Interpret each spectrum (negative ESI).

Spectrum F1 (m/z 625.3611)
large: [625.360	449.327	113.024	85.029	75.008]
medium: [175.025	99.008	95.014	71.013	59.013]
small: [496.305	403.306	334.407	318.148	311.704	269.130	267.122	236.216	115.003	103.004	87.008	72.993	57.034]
Ion formula C33H53O11-; adduct and structure open. (p = 0.97).
Assigned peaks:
  57.034 C3H5O-
  59.013 C2H3O2-
  71.013 C3H3O2-
  75.008 C2H3O3-
  85.029 C4H5O2-
  87.008 C3H3O3-
  95.014 C5H3O2-
  99.008 C4H3O3-
  103.004 C3H3O4-
  113.024 C5H5O3-
  175.025 C6H7O6-
  449.327 C27H45O5-
  625.360 C33H53O11- (precursor)

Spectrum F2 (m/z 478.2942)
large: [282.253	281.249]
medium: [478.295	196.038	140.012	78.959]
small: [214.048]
lysophosphatidylethanolamine; LPE 18:1; C23H46NO7P; [M-H]-. The chain is known only by its carbons and double bonds.
Assigned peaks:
  78.959 O3P-
  140.012 C2H7NO4P-
  196.038 C5H11NO5P-
  281.249 C18H33O2-
  478.295 C23H45NO7P- (precursor)

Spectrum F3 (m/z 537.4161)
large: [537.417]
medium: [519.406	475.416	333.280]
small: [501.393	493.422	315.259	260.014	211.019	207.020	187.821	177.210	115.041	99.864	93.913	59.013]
Likely formula C32H58O6 ([M-H]-, ion C32H57O6-). Likely class: Fatty Acyls. (p = 0.94).
Assigned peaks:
  59.013 C2H3O2-
  115.041 C5H7O3-
  333.280 C22H37O2-
  475.416 C31H55O3-
  501.393 C32H53O4-
  519.406 C32H55O5-
  537.417 C32H57O6- (precursor)
Possible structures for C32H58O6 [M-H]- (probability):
  13,20-dioxodotriacontanedioic acid, O=C(O)CCCCCCCCCCCC(=O)CCCCCCC(=O)CCCCCCCCCCCC(=O)O, p=20%
  other, p=80%

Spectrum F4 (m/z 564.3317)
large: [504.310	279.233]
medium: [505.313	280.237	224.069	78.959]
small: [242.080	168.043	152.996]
lysophosphatidylcholine; LPC 18:2; C26H50NO7P; [M+HCOO]-. The chain is known only by its carbons and double bonds.
Assigned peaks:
  78.959 O3P-
  224.069 C7H15NO5P-
  279.233 C18H31O2-
  504.310 C25H47NO7P-

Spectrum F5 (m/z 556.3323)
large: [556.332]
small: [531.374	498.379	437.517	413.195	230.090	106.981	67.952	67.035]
Not annotated.

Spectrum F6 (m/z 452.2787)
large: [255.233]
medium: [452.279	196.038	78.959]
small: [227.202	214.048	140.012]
[M-H]- of LPE 16:0, C21H44NO7P (rule-based lipid annotation). Branching and the place of the chain on the backbone are not determined.
Assigned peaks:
  78.959 O3P-
  140.012 C2H7NO4P-
  196.038 C5H11NO5P-
  255.233 C16H31O2-
  452.279 C21H43NO7P- (precursor)

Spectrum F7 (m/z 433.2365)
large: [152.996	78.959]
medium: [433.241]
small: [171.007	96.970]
Likely formula C21H39O7P ([M-H]-, ion C21H38O7P-). Likely class: Glycerophospholipids. (p = 1.00).
Assigned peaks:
  78.959 O3P-
  96.970 H2O4P-
  152.996 C3H6O5P-

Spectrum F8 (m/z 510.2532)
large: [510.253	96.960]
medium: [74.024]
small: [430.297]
Likely formula C26H41NO7S ([M-H]-, ion C26H40NO7S-). Likely class: Steroids and steroid derivatives. (p = 0.99).
Assigned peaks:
  74.024 C2H4NO2-
  96.960 HO4S-
  510.253 C26H40NO7S- (precursor)
Possible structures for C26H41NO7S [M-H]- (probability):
  CC(CCC(=O)NCC(=O)O)C1CCC2C3CC=C4CC(OS(=O)(=O)O)CCC4(C)C3CCC12C, p=49%
  other, p=51%

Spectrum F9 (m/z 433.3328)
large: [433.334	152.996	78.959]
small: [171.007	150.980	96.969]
No confident match or formula.

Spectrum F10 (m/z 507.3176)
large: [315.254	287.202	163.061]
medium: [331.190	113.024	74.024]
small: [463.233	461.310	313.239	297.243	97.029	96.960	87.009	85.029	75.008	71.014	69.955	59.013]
Likely formula C24H46O8 ([M+HCOO]-, ion C25H47O10-). Likely class: Fatty Acyls. (p = 0.98).
Assigned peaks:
  59.013 C2H3O2-
  71.014 C3H3O2-
  75.008 C2H3O3-
  85.029 C4H5O2-
  113.024 C5H5O3-
  163.061 C6H11O5-
  315.254 C18H35O4-

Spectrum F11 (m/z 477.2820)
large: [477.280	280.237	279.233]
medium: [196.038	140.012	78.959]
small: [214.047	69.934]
No annotation.

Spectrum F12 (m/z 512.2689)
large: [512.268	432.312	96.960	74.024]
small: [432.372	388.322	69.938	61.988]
Best structure, with high confidence: Sulfoglycolithocholic acid, CC(CCC(=O)NCC(=O)O)C1CCC2C3CCC4CC(OS(=O)(=O)O)CCC4(C)C3CCC12C (C26H43NO7S, [M-H]-). Likely class: Steroids and steroid derivatives. (p = 0.97).
Assigned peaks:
  74.024 C2H4NO2- glycinate
  96.960 HO4S- hydrogen sulfate
  388.322 C25H42NO2-
  432.312 C26H42NO4-
  512.268 C26H42NO7S- (precursor)
Possible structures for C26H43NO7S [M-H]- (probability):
  Sulfoglycolithocholic acid, CC(CCC(=O)NCC(=O)O)C1CCC2C3CCC4CC(OS(=O)(=O)O)CCC4(C)C3CCC12C, p=97%
  other, p=3%

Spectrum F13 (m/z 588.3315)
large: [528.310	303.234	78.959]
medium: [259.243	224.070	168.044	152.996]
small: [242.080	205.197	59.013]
Level 3: LPC 20:4 | C28H50NO7P | [M+HCOO]-.
Assigned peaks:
  59.013 C2H3O2-
  78.959 O3P-
  152.996 C3H6O5P-
  168.044 C4H11NO4P-
  224.070 C7H15NO5P-
  242.080 C7H17NO6P-
  259.243 C19H31-
  528.310 C27H47NO7P-

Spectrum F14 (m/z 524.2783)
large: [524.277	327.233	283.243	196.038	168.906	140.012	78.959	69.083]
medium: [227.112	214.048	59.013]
Level 3: LPE 22:6 | C27H44NO7P | [M-H]-. The chain is known only by its carbons and double bonds.
Assigned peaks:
  59.013 C2H3O2-
  78.959 O3P-
  140.012 C2H7NO4P-
  196.038 C5H11NO5P-
  214.048 C5H13NO6P-
  283.243 C21H31-
  327.233 C22H31O2-
  524.277 C27H43NO7P- (precursor)

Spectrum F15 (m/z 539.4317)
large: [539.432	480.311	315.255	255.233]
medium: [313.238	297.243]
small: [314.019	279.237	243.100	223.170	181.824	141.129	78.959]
Unknown.

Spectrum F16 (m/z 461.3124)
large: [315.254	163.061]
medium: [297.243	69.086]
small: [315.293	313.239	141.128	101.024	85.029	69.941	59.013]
Likely formula C24H46O8 ([M-H]-, ion C24H45O8-). (p = 0.99).
Assigned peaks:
  163.061 C6H11O5-
  297.243 C18H33O3-
  315.254 C18H35O4-
Possible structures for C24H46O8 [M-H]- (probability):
  Dokdolipid A, CC(O)CCCCCCCCCCCCCC(CC(=O)O)OC1OC(C)C(O)C(O)C1O, p=11%
  CCCCCCCCC(O)C(O)CCCCCCCC(=O)OCC(O)C1OCC(O)C1O (in silico), p=6%
  CCCCCCCCC(O)C(O)CCCCCCCC(=O)OC(CO)C1OCC(O)C1O (in silico), p=3%
  other, p=80%

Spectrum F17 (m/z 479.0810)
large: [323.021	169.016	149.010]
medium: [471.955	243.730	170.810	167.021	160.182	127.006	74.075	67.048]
No annotation.

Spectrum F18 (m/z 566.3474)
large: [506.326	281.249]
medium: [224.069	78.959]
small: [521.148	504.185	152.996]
lysophosphatidylcholine; LPC 18:1; C26H52NO7P; [M+HCOO]-. The chain is known only by its carbons and double bonds.
Assigned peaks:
  78.959 O3P-
  224.069 C7H15NO5P-
  506.326 C25H49NO7P-
